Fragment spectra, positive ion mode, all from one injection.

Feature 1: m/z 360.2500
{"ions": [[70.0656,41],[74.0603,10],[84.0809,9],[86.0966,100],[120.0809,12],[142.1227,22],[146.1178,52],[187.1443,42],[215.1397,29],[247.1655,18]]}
C17H34N3O5+; most likely C17H33N3O5 as [M+H]+. No structure assigned. Likely class: Polypeptides. Estimated probability 0.96. RT = 3.3 min

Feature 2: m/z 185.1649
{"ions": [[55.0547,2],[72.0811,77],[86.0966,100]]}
Composition C10H21N2O+; not identified further. Likely class: Carboxylic acids and derivatives. Estimated probability 1.00. RT = 0.9 min

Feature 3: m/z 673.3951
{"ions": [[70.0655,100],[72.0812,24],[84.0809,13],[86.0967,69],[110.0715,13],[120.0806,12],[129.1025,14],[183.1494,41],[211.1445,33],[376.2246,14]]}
C34H53N6O8+; most likely C34H52N6O8 as [M+H]+. No structure assigned. Estimated probability 0.97. RT = 4.4 min

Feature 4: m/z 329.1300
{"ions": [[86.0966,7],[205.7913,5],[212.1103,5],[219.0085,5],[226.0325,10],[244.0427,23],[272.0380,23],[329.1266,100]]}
No annotation. RT = 4.3 min

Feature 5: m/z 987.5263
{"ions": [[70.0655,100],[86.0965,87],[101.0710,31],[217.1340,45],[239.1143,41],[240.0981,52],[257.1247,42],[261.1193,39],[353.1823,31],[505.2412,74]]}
Composition C45H71N12O13+; not identified further. Another ion of the same compound would help confirm this. Estimated probability 0.92. RT = 3.2 min

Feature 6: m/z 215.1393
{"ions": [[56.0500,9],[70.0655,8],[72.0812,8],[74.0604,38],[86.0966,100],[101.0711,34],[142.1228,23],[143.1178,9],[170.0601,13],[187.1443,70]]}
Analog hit: Thr-Ile | CCC(C)C(NC(=O)C(N)C(C)O)C(=O)O | [M+H]+ | delta -18.0106 | -H2O. Ion formula C10H19N2O3+. The formula is firmer than the structure. RT = 2.7 min

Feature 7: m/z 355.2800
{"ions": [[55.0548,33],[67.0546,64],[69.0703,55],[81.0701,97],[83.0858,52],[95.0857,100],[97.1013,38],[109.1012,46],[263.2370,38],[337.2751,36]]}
C19H40NaO4+ fits the precursor and fragments; [M+Na]+ of C19H40O4. Structure not assigned. RT = 5.9 min

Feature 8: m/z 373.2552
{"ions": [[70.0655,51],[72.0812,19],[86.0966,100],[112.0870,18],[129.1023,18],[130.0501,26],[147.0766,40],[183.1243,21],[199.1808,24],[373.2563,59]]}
Ion formula probably C16H33N6O4+. Estimated probability 0.69. RT = 0.9 min

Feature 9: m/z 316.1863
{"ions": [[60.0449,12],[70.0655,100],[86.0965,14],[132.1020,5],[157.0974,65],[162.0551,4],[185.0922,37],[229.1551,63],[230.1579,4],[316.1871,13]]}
Composition C14H26N3O5+; not identified further. Estimated probability 1.00. RT = 4.0 min

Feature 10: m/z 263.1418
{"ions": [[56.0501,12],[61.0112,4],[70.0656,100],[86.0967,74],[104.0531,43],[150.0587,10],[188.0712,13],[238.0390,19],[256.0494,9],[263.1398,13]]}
C11H23N2O3S+; most likely C11H22N2O3S as [M+H]+. No structure assigned. Likely class: Carboxylic acids and derivatives. Estimated probability 0.93. RT = 1.3 min.
Structure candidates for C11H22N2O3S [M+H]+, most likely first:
  methionylisoleucine, CCC(C)C(NC(=O)C(N)CCSC)C(=O)O 0.42
  not listed 0.58

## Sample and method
Organism or sample type: Mus musculus
Instrument: Q Exactive
Preparation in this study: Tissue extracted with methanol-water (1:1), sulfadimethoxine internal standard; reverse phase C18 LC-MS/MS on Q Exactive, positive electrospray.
Sample: material: stomach; extract: methanol-water (1:1); method: reverse phase C18, positive ESI, Q Exactive
Data set: ABX 3D Mouse Plates 1-16
MassIVE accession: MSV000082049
